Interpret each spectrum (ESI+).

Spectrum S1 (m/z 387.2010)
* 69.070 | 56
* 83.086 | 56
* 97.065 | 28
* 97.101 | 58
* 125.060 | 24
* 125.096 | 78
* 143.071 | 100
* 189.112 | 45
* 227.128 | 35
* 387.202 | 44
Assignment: Ion formula C19H31O8+; adduct and structure open. Retention time: 164 s.
Fragment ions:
  69.070 C5H9+
  83.086 C6H11+
  97.065 C6H9O+
  97.101 C7H13+
  125.060 C7H9O2+
  125.096 C8H13O+
  143.071 C7H11O3+
  189.112 C9H17O4+
  227.128 C12H19O4+
  387.202 C19H31O8+ (precursor)

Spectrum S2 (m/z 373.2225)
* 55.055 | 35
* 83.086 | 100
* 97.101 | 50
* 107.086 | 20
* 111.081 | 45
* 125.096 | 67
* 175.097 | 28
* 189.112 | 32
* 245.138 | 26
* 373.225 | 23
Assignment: Ion formula probably C19H33O7+. Retention time: 166 s.
Fragment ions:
  55.055 C4H7+
  83.086 C6H11+
  97.101 C7H13+
  107.086 C8H11+
  111.081 C7H11O+
  125.096 C8H13O+
  175.097 C8H15O4+
  189.112 C9H17O4+
  245.138 C12H21O5+
  373.225 C19H33O7+ (precursor)

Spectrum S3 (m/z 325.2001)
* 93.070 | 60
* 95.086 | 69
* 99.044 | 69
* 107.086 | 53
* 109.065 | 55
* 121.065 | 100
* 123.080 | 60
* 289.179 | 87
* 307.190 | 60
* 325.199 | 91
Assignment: Unknown. Retention time: 168 s.

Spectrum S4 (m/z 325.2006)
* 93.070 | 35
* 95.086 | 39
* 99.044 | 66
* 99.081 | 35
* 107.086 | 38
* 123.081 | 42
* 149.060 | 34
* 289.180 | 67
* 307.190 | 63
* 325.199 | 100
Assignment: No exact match. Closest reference: FA 18:2;O3 ([M+H-2H2O]+ 293.2111), shifted by +31.9898 (+O2). That gives C18H29O5+. The link is tentative. Retention time: 191 s.
Fragment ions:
  93.070 C7H9+
  95.086 C7H11+
  99.044 C5H7O2+
  107.086 C8H11+
  149.060 C9H9O2+
  289.180 C18H25O3+ loss of 2 H2O
  307.190 C18H27O4+ loss of H2O
  325.199 C18H29O5+ (precursor)

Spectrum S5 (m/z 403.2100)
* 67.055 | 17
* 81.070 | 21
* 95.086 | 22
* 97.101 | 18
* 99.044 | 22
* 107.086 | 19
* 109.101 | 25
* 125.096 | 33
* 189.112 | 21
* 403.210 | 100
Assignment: Ion formula C21H32NaO6+; adduct and structure open. This ion alone may not settle the call. Retention time: 191 s.
Fragment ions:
  67.055 C5H7+
  81.070 C6H9+
  95.086 C7H11+
  97.101 C7H13+
  99.044 C5H7O2+
  107.086 C8H11+
  109.101 C8H13+
  125.096 C8H13O+
  189.112 C9H17O4+
  403.210 C21H32NaO6+ (precursor)

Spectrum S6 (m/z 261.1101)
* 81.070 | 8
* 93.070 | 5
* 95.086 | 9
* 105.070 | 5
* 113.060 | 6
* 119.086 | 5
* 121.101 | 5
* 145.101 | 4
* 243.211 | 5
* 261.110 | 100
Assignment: Ion formula C13H18NaO4+; adduct and structure open. This ion alone may not settle the call. Retention time: 192 s.
Fragment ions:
  81.070 C6H9+
  93.070 C7H9+
  95.086 C7H11+
  105.070 C8H9+
  113.060 C6H9O2+
  119.086 C9H11+
  121.101 C9H13+
  145.101 C11H13+
  261.110 C13H18NaO4+ (precursor)

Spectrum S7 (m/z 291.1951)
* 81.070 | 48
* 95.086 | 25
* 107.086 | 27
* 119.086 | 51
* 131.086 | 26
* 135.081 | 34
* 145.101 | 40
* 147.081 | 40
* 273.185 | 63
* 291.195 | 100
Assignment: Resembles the [M+H-2H2O]+ spectrum of FA 18:2;O3 (m/z 293.2111); the precursor differs by -H2. Ion formula C18H27O3+. The scaffold is a hypothesis. Retention time: 193 s.
Fragment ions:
  81.070 C6H9+
  95.086 C7H11+
  107.086 C8H11+
  119.086 C9H11+
  131.086 C10H11+
  135.081 C9H11O+
  145.101 C11H13+
  147.081 C10H11O+
  273.185 C18H25O2+ loss of H2O
  291.195 C18H27O3+ (precursor)

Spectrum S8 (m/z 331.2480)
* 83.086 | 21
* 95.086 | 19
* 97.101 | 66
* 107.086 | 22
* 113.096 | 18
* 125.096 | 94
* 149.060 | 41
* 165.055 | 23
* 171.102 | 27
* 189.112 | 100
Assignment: C18H35O5+; most likely C18H34O5 as [M+H]+. No structure assigned. Retention time: 197 s.
Fragment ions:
  83.086 C6H11+
  95.086 C7H11+
  97.101 C7H13+
  107.086 C8H11+
  113.096 C7H13O+
  125.096 C8H13O+
  149.060 C9H9O2+
  171.102 C9H15O3+
  189.112 C9H17O4+

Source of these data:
Organism: Homo sapiens
MS platform: Q Exactive
Time: day 3
Extract: ethanol-water (9:1)
Material: oral cavity swab
Method: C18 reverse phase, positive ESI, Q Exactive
Tags: SEED, untargeted metabolomics, fecal
